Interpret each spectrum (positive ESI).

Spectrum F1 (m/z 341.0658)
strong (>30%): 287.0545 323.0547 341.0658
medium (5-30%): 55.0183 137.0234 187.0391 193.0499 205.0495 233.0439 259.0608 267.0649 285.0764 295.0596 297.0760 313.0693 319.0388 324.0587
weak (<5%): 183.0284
Composition C18H13O7+; not identified further. Estimated probability 1.00. RT 359 s.
Peak assignments: 55.0183 C3H3O+ | 137.0234 C7H5O3+ | 183.0284 C8H7O5+ | 187.0391 C11H7O3+ | 193.0499 C10H9O4+ | 205.0495 C11H9O4+ | 233.0439 C12H9O5+ | 259.0608 C14H11O5+ loss of C4H2O2 | 267.0649 C16H11O4+ loss of C2H2O3 | 285.0764 C16H13O5+ loss of C2O2 | 287.0545 C15H11O6+ loss of C3H2O | 295.0596 C17H11O5+ loss of CH2O2 | 297.0760 C17H13O5+ loss of CO2 | 323.0547 C18H11O6+ loss of H2O | 341.0658 C18H13O7+ precursor

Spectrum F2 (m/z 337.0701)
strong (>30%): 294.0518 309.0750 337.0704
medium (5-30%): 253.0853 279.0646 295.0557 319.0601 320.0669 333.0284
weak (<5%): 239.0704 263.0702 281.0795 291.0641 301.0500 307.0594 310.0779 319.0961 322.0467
Composition C19H13O6+; not identified further. Estimated probability 1.00. RT 360 s.
Ranked candidates for C19H12O6 [M+H]+: 0.08 1,7,8,12-tetrahydroxy-3-methylbenzo[a]anthracene-5,6-dione, Cc1cc(O)c2c(c1)C(=O)C(=O)c1c-2c(O)c2cccc(O)c2c1O | 0.04 5,12-dihydroxy-10-methoxy-4H-tetracene-1,6,11-trione, COc1cccc2c1C(=O)c1c(O)c3c(c(O)c1C2=O)CC=CC3=O | 0.88 something else
Peak assignments: 239.0704 C15H11O3+ loss of C4H2O3 | 253.0853 C16H13O3+ loss of C3O3 | 263.0702 C17H11O3+ loss of C2H2O3 | 279.0646 C17H11O4+ loss of C2H2O2 | 291.0641 C18H11O4+ loss of CH2O2 | 294.0518 C17H10O5+• | 307.0594 C18H11O5+ loss of CH2O | 309.0750 C18H13O5+ loss of CO | 319.0601 C19H11O5+ loss of H2O | 320.0669 C19H12O5+• | 337.0704 C19H13O6+ precursor

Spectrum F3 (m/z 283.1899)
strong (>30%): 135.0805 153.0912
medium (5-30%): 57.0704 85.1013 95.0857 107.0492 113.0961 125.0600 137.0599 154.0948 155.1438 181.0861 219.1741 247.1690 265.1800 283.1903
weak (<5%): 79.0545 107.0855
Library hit: 8-hydroxy-2-[(1S)-1-hydroxyheptyl]-2,3,4,6,7,8-hexahydrochromen-5-one; C16H26O4; [M+H]+; CCCCCCC(O)C1CCC2=C(O1)C(O)CCC2=O. RT 361 s.
Peak assignments: 57.0704 C4H9+ (piece *CCCC) | 79.0545 C6H7+ | 85.1013 C6H13+ (piece *CCCCCC) | 95.0857 C7H11+ | 107.0492 C7H7O+ | 107.0855 C8H11+ | 113.0961 C7H13O+ | 125.0600 C7H9O2+ | 135.0805 C9H11O+ | 137.0599 C8H9O2+ | 153.0912 C9H13O2+ | 155.1438 C10H19O+ | 219.1741 C15H23O+ loss of CH2O2 + H2O | 247.1690 C16H23O2+ loss of 2 H2O | 265.1800 C16H25O3+ loss of H2O | 283.1903 C16H27O4+ precursor

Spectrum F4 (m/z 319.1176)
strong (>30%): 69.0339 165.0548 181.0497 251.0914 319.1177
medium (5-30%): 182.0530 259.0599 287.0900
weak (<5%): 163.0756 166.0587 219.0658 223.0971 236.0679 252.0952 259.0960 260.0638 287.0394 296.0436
[M+H]+, C17H18O6, COC1=CC(=O)CC(C)C12Oc1cc(OC)cc(OC)c1C2=O, Dechlorogriseofulvin [level 2]. RT 362 s.
Peak assignments: 69.0339 C4H5O+ | 163.0756 C10H11O2+ | 165.0548 C9H9O3+ | 181.0497 C9H9O4+ | 219.0658 C12H11O4+ | 223.0971 C12H15O4+ loss of C5H4O2 | 251.0914 C13H15O5+ loss of C4H4O | 259.0960 C15H15O4+ loss of C2H4O2 | 319.1177 C17H19O6+ precursor

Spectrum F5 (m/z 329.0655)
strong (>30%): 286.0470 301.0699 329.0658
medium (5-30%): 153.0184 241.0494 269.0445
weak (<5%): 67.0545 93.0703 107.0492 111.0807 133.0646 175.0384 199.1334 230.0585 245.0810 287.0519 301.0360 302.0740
Composition C17H13O7+; not identified further. Estimated probability 0.99. RT 362 s.
Peak assignments: 107.0492 C7H7O+ | 153.0184 C7H5O4+ | 241.0494 C14H9O4+ loss of C3H4O3 | 269.0445 C15H9O5+ loss of C2H4O2 | 286.0470 C15H10O6+• | 301.0699 C16H13O6+ loss of CO | 329.0658 C17H13O7+ precursor

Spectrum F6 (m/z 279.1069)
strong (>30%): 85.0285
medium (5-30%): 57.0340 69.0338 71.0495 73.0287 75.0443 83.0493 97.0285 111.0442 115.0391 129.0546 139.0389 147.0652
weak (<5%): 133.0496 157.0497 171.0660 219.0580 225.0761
Composition C11H19O8+; not identified further. Class: Organooxygen compounds. Estimated probability 0.99. RT 364 s.
Ranked candidates for C11H20O9 [M+H-H2O]+: 0.11 CC1OC(OC2C(O)OCC(O)C2O)C(O)C(O)C1O | 0.89 something else
Peak assignments: 57.0340 C3H5O+ | 69.0338 C4H5O+ | 71.0495 C4H7O+ | 73.0287 C3H5O2+ | 75.0443 C3H7O2+ | 83.0493 C5H7O+ | 85.0285 C4H5O2+ | 97.0285 C5H5O2+ | 111.0442 C6H7O2+ | 115.0391 C5H7O3+ | 129.0546 C6H9O3+ | 139.0389 C7H7O3+ | 147.0652 C6H11O4+

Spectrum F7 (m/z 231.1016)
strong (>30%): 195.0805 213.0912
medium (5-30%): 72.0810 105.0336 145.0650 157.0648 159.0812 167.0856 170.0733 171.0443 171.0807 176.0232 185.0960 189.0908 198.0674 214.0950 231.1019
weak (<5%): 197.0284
Composition C14H15O3+; not identified further. Estimated probability 1.00. RT 364 s.
Peak assignments: 105.0336 C7H5O+ | 145.0650 C10H9O+ loss of C4H6O2 | 157.0648 C11H9O+ loss of C3H6O2 | 159.0812 C11H11O+ loss of C3H4O2 | 167.0856 C13H11+ loss of CH2O2 + H2O | 171.0443 C11H7O2+ loss of C3H8O | 171.0807 C12H11O+ loss of C2H4O2 | 185.0960 C13H13O+ loss of CH2O2 | 189.0908 C12H13O2+ loss of C2H2O | 195.0805 C14H11O+ loss of 2 H2O | 213.0912 C14H13O2+ loss of H2O | 231.1019 C14H15O3+ precursor

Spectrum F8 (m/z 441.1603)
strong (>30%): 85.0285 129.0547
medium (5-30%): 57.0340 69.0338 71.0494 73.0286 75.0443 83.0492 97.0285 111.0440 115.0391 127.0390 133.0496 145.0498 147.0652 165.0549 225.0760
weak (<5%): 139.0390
Composition C17H29O13+; not identified further. Estimated probability 0.98. RT 365 s.
Peak assignments: 57.0340 C3H5O+ | 69.0338 C4H5O+ | 71.0494 C4H7O+ | 73.0286 C3H5O2+ | 75.0443 C3H7O2+ | 83.0492 C5H7O+ | 85.0285 C4H5O2+ | 97.0285 C5H5O2+ | 111.0440 C6H7O2+ | 115.0391 C5H7O3+ | 127.0390 C6H7O3+ | 129.0547 C6H9O3+ | 133.0496 C5H9O4+ | 139.0390 C7H7O3+ | 145.0498 C6H9O4+ | 147.0652 C6H11O4+ | 165.0549 C9H9O3+ | 225.0760 C11H13O5+

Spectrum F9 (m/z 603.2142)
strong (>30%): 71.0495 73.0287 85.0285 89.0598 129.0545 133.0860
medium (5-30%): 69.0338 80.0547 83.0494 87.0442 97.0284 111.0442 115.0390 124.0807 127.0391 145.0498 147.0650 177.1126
Composition C23H39O18+; not identified further. Estimated probability 0.98. RT 366 s.
Peak assignments: 69.0338 C4H5O+ | 71.0495 C4H7O+ | 73.0287 C3H5O2+ | 83.0494 C5H7O+ | 85.0285 C4H5O2+ | 87.0442 C4H7O2+ | 89.0598 C4H9O2+ | 97.0284 C5H5O2+ | 111.0442 C6H7O2+ | 115.0390 C5H7O3+ | 127.0391 C6H7O3+ | 129.0545 C6H9O3+ | 133.0860 C6H13O3+ | 145.0498 C6H9O4+ | 147.0650 C6H11O4+ | 177.1126 C8H17O4+

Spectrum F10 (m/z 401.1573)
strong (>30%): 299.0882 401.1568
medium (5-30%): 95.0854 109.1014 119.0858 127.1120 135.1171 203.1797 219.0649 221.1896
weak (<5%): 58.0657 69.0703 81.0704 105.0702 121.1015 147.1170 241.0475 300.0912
Ion C20H26NaO7+, likely [M+Na]+ of C20H26O7; structure open. Estimated probability 0.97. RT 369 s.
Peak assignments: 69.0703 C5H9+ | 81.0704 C6H9+ | 95.0854 C7H11+ | 105.0702 C8H9+ | 109.1014 C8H13+ | 119.0858 C9H11+ | 121.1015 C9H13+ | 127.1120 C8H15O+ | 135.1171 C10H15+ | 147.1170 C11H15+ | 203.1797 C15H23+ | 219.0649 C12H11O4+ | 241.0475 C12H10NaO4+ | 299.0882 C15H16NaO5+ | 401.1568 C20H26NaO7+ precursor

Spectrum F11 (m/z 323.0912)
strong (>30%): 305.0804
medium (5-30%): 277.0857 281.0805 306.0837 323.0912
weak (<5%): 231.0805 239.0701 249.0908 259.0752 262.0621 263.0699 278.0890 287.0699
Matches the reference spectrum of Tetrangomycin. Formula C19H14O5, ion [M+H]+, structure CC1(O)CC(=O)c2c(ccc3c2C(=O)c2cccc(O)c2C3=O)C1. Isomers are not excluded. RT 373 s.
Peak assignments: 231.0805 C17H11O+ loss of C2H4O4 | 239.0701 C15H11O3+ loss of C4H4O2 | 249.0908 C17H13O2+ loss of C2H2O3 | 259.0752 C18H11O2+ loss of CH2O2 + H2O | 263.0699 C17H11O3+ loss of C2H4O2 | 277.0857 C18H13O3+ loss of CH2O2 | 281.0805 C17H13O4+ loss of C2H2O | 287.0699 C19H11O3+ loss of 2 H2O | 305.0804 C19H13O4+ loss of H2O | 323.0912 C19H15O5+ precursor

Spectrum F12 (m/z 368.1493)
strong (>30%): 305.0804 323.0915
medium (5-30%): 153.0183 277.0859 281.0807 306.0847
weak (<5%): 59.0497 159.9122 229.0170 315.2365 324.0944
Best ion formula, uncertain: C21H22NO5+. Estimated probability 0.70. RT 375 s.
Peak assignments: 153.0183 C7H5O4+ | 277.0859 C18H13O3+ loss of C3H9NO2 | 281.0807 C17H13O4+ loss of C4H9NO | 305.0804 C19H13O4+ loss of C2H9NO | 323.0915 C19H15O5+ loss of C2H7N

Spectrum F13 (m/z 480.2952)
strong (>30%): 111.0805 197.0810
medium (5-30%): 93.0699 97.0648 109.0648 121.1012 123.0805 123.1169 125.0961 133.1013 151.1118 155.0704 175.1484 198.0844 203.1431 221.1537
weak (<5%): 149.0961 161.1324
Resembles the [M+NH4]+ spectrum of Verrucosidinol (COc1c(C)c(C(C)(O)C(O)C(C)=CC(C)=CC2(C)OC(C)C3(C)OC23)oc(=O)c1C, m/z 452.2643); the precursor differs by +C2H4. So [M+NH4]+ of C26H38O7. Treat the relationship as a lead only. RT 376 s.
Peak assignments: 93.0699 C7H9+ | 97.0648 C6H9O+ | 109.0648 C7H9O+ | 111.0805 C7H11O+ | 121.1012 C9H13+ | 123.0805 C8H11O+ | 123.1169 C9H15+ | 125.0961 C8H13O+ | 133.1013 C10H13+ | 149.0961 C10H13O+ | 151.1118 C10H15O+ | 155.0704 C8H11O3+ | 161.1324 C12H17+ | 175.1484 C13H19+ | 197.0810 C10H13O4+ | 203.1431 C14H19O+ | 221.1537 C14H21O2+

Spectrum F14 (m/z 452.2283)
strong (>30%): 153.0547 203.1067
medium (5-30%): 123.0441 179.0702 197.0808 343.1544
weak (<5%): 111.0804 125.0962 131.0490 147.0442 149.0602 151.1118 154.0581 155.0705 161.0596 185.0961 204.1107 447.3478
Ion C23H34NO8+, likely [M+NH4]+ of C23H30O8; structure open. Estimated probability 0.99. RT 376 s.
Peak assignments: 123.0441 C7H7O2+ | 153.0547 C8H9O3+ | 179.0702 C10H11O3+ | 197.0808 C10H13O4+ | 203.1067 C13H15O2+ | 343.1544 C20H23O5+

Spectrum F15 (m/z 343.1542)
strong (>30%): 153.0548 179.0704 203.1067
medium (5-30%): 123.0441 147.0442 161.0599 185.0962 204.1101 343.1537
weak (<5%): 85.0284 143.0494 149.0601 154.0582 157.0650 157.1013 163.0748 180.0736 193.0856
Composition C20H23O5+; not identified further. Estimated probability 1.00. RT 378 s.
Peak assignments: 123.0441 C7H7O2+ | 147.0442 C9H7O2+ | 149.0601 C9H9O2+ | 153.0548 C8H9O3+ | 161.0599 C10H9O2+ | 179.0704 C10H11O3+ | 185.0962 C13H13O+ | 203.1067 C13H15O2+ | 343.1537 C20H23O5+ precursor

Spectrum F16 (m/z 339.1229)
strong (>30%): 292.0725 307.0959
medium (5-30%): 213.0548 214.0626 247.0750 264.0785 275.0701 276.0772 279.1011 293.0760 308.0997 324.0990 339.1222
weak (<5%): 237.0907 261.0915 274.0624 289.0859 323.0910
Tentative: Terphenyllin (C20H18O5, [M+H]+), COc1cc(-c2ccc(O)cc2)c(OC)c(O)c1-c1ccc(O)cc1, or a close isomer. RT 378 s.
Peak assignments: 213.0548 C13H9O3+ | 214.0626 C13H10O3+• | 247.0750 C17H11O2+ loss of C3H8O3 | 261.0915 C18H13O2+ loss of C2H6O3 | 275.0701 C18H11O3+ loss of C2H8O2 | 276.0772 C18H12O3+• | 279.1011 C18H15O3+ loss of C2H4O2 | 289.0859 C19H13O3+ loss of CH6O2 | 292.0725 C18H12O4+• | 307.0959 C19H15O4+ loss of CH4O | 339.1222 C20H19O5+ precursor

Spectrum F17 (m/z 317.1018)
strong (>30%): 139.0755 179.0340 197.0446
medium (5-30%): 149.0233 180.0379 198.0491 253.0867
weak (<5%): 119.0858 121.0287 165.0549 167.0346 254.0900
Ion C17H17O6+, likely [M+H]+ of C17H16O6; structure open. Estimated probability 0.99. RT 378 s.
Peak assignments: 139.0755 C8H11O2+ | 149.0233 C8H5O3+ | 165.0549 C9H9O3+ | 179.0340 C9H7O4+ | 197.0446 C9H9O5+ | 253.0867 C16H13O3+ loss of CH2O2 + H2O

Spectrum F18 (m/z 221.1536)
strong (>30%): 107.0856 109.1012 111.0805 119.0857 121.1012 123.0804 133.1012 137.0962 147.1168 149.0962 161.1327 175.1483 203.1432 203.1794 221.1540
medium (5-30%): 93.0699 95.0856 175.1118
Composition C14H21O2+; not identified further. Estimated probability 1.00. RT 378 s.
Peak assignments: 93.0699 C7H9+ | 95.0856 C7H11+ | 107.0856 C8H11+ | 109.1012 C8H13+ | 111.0805 C7H11O+ | 119.0857 C9H11+ | 121.1012 C9H13+ | 123.0804 C8H11O+ loss of C6H10O | 133.1012 C10H13+ loss of C4H8O2 | 137.0962 C9H13O+ loss of C5H8O | 147.1168 C11H15+ loss of C3H6O2 | 149.0962 C10H13O+ loss of C4H8O | 161.1327 C12H17+ loss of C2H4O2 | 175.1118 C12H15O+ loss of C2H6O | 175.1483 C13H19+ loss of CH2O2 | 203.1432 C14H19O+ loss of H2O | 221.1540 C14H21O2+ precursor

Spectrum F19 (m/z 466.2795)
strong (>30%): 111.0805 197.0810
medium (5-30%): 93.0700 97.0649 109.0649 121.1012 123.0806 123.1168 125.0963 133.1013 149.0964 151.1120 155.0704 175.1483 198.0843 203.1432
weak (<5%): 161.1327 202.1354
Level 3: related to the [M+NH4]+ ion of Verrucosidinol, COc1c(C)c(C(C)(O)C(O)C(C)=CC(C)=CC2(C)OC(C)C3(C)OC23)oc(=O)c1C, with +CH2 (+14.0157 Da). Ion C25H40NO7+, neutral C25H36O7. Reads as one more CH2 (methylated form or homolog). The formula is firmer than the structure. RT 379 s.
Peak assignments: 93.0700 C7H9+ | 97.0649 C6H9O+ | 109.0649 C7H9O+ | 111.0805 C7H11O+ | 121.1012 C9H13+ | 123.0806 C8H11O+ | 123.1168 C9H15+ | 125.0963 C8H13O+ | 133.1013 C10H13+ | 149.0964 C10H13O+ | 151.1120 C10H15O+ | 155.0704 C8H11O3+ | 161.1327 C12H17+ | 175.1483 C13H19+ | 197.0810 C10H13O4+ | 203.1432 C14H19O+

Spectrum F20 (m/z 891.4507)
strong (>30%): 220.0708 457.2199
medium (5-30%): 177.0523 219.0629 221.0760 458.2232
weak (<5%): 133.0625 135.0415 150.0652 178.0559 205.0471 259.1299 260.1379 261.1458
Composition C48H68NaO14+; not identified further. Estimated probability 1.00. RT 380 s.
Peak assignments: 177.0523 C8H10NaO3+ | 219.0629 C10H12NaO4+ | 220.0708 C10H13NaO4+• | 457.2199 C24H34NaO7+

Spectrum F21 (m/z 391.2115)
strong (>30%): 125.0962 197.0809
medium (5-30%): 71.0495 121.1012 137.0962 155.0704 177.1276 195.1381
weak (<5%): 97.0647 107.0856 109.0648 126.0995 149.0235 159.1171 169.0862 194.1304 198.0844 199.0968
Composition C22H31O6+; not identified further. Estimated probability 1.00. RT 380 s.
Ranked candidates for C22H30O6 [M+H]+: 0.14 COc1c(C)c(C(C)(O)C(O)C(C)=CC(C)=CC(C)=CC(C)=O)oc(=O)c1C (in silico) | 0.86 something else
Peak assignments: 71.0495 C4H7O+ | 121.1012 C9H13+ | 125.0962 C8H13O+ | 137.0962 C9H13O+ | 155.0704 C8H11O3+ | 177.1276 C12H17O+ | 195.1381 C12H19O2+ | 197.0809 C10H13O4+

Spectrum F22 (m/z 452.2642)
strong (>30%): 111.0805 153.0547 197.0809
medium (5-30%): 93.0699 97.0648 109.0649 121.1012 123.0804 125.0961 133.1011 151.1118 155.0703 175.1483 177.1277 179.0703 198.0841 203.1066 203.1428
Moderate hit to Verrucosidinol, c1(C(C)(O)C(O)C(C)=CC(C)=CC2(C)OC(C)C3(C)OC23)oc(=O)c(C)c(OC)c1C; C24H34O7 as [M+NH4]+. The formula is firmer than the structure. RT 380 s.
Peak assignments: 93.0699 C7H9+ | 97.0648 C6H9O+ | 109.0649 C7H9O+ | 111.0805 C7H11O+ | 121.1012 C9H13+ | 123.0804 C8H11O+ | 125.0961 C8H13O+ | 133.1011 C10H13+ | 151.1118 C10H15O+ | 155.0703 C8H11O3+ | 175.1483 C13H19+ | 177.1277 C12H17O+ | 197.0809 C10H13O4+ | 203.1428 C14H19O+

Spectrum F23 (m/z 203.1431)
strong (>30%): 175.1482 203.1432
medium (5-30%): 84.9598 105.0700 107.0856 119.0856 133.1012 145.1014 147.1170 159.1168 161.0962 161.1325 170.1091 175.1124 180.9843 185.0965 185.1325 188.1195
Composition C14H19O+; not identified further. Estimated probability 1.00. RT 381 s.
Peak assignments: 105.0700 C8H9+ loss of C6H10O | 107.0856 C8H11+ loss of C6H8O | 119.0856 C9H11+ loss of C5H8O | 133.1012 C10H13+ loss of C4H6O | 145.1014 C11H13+ loss of C3H6O | 147.1170 C11H15+ loss of C3H4O | 159.1168 C12H15+ loss of C2H4O | 161.0962 C11H13O+ loss of C3H6 | 161.1325 C12H17+ loss of C2H2O | 170.1091 C13H14+• | 175.1124 C12H15O+ loss of C2H4 | 175.1482 C13H19+ loss of CO | 185.1325 C14H17+ loss of H2O | 188.1195 C13H16O+• | 203.1432 C14H19O+ precursor

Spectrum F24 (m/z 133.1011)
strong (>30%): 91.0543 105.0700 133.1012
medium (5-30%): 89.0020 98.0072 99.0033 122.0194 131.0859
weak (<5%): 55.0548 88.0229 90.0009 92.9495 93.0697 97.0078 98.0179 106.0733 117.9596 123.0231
Composition C10H13+; not identified further. Estimated probability 1.00. RT 381 s.
Peak assignments: 55.0548 C4H7+ loss of C6H6 | 91.0543 C7H7+ loss of C3H6 | 93.0697 C7H9+ loss of C3H4 | 105.0700 C8H9+ loss of C2H4 | 133.1012 C10H13+ precursor

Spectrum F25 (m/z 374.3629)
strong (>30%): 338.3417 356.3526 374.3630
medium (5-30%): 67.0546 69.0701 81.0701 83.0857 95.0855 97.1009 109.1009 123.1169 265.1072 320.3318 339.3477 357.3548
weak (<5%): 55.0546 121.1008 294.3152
Composition C22H48NO3+; not identified further. Estimated probability 1.00. RT 382 s.
Peak assignments: 67.0546 C5H7+ | 69.0701 C5H9+ | 81.0701 C6H9+ | 83.0857 C6H11+ | 95.0855 C7H11+ | 97.1009 C7H13+ | 109.1009 C8H13+ | 123.1169 C9H15+ | 320.3318 C22H42N+ loss of 3 H2O | 338.3417 C22H44NO+ loss of 2 H2O | 356.3526 C22H46NO2+ loss of H2O | 374.3630 C22H48NO3+ precursor

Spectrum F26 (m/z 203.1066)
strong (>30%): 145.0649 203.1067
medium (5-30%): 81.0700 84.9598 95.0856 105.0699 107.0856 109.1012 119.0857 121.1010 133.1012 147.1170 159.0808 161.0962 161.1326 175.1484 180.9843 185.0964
Composition C13H15O2+; not identified further. Estimated probability 0.99. Co-elutes with F22, which gives this ion as a fragment: possibly formed in the source. RT 383 s.
Peak assignments: 81.0700 C6H9+ | 95.0856 C7H11+ | 105.0699 C8H9+ loss of C5H6O2 | 107.0856 C8H11+ loss of C5H4O2 | 119.0857 C9H11+ loss of C4H4O2 | 121.1010 C9H13+ loss of C4H2O2 | 133.1012 C10H13+ loss of C3H2O2 | 145.0649 C10H9O+ loss of C3H6O | 147.1170 C11H15+ loss of C2O2 | 159.0808 C11H11O+ loss of C2H4O | 161.0962 C11H13O+ loss of C2H2O | 185.0964 C13H13O+ loss of H2O | 203.1067 C13H15O2+ precursor

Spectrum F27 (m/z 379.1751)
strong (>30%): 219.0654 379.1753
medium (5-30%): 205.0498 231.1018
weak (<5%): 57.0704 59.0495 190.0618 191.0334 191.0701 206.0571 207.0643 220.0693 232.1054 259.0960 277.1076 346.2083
Formula C20H26O7, ion [M+H]+. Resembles [2,3-dihydroxy-1-(7-methoxy-2-oxochromen-6-yl)-3-methylbutyl] 3-methylbutanoate [IIN-based: Match] (COc1cc2oc(=O)ccc2cc1C(OC(=O)CC(C)C)C(O)C(C)(C)O) but not peak for peak; possibly an isomer. RT 384 s.
Peak assignments: 57.0704 C4H9+ | 59.0495 C3H7O+ | 191.0334 C10H7O4+ | 191.0701 C11H11O3+ | 205.0498 C11H9O4+ | 207.0643 C11H11O4+ | 219.0654 C12H11O4+ | 231.1018 C14H15O3+ | 259.0960 C15H15O4+ | 277.1076 C15H17O5+ | 379.1753 C20H27O7+ precursor

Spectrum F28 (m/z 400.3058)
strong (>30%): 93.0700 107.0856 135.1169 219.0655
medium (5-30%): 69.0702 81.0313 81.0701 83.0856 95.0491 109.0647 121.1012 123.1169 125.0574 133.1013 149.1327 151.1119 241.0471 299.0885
Ion C22H42NO5+, likely [M+NH4]+ of C22H38O5; structure open. Estimated probability 0.96. RT 387 s.
Peak assignments: 69.0702 C5H9+ | 81.0701 C6H9+ | 83.0856 C6H11+ | 93.0700 C7H9+ | 95.0491 C6H7O+ | 107.0856 C8H11+ | 109.0647 C7H9O+ | 121.1012 C9H13+ | 123.1169 C9H15+ | 133.1013 C10H13+ | 135.1169 C10H15+ | 149.1327 C11H17+ | 151.1119 C10H15O+

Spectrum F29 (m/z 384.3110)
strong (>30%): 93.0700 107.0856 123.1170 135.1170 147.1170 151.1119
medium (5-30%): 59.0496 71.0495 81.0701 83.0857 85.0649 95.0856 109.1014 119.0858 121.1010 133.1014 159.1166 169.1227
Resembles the [M+CH3CN+H]+ spectrum of FA 18:1;O (m/z 340.2846); the precursor differs by +C2H4O. So [M+CH3CN+H]+ of C20H38O4. The scaffold is a hypothesis. RT 387 s.
Peak assignments: 71.0495 C4H7O+ | 81.0701 C6H9+ | 83.0857 C6H11+ | 85.0649 C5H9O+ | 93.0700 C7H9+ | 95.0856 C7H11+ | 107.0856 C8H11+ | 109.1014 C8H13+ | 119.0858 C9H11+ | 121.1010 C9H13+ | 123.1170 C9H15+ | 133.1014 C10H13+ | 135.1170 C10H15+ | 147.1170 C11H15+ | 151.1119 C10H15O+ | 159.1166 C12H15+

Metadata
Instrument: Q-Exactive plus
Preparation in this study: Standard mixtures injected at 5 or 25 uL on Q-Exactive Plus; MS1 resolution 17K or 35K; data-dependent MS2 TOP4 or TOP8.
This injection: material: NIH standard mixture; run type: standard; dose: concentration level 1; method: MS1 resolution 35K, TOP4
Title: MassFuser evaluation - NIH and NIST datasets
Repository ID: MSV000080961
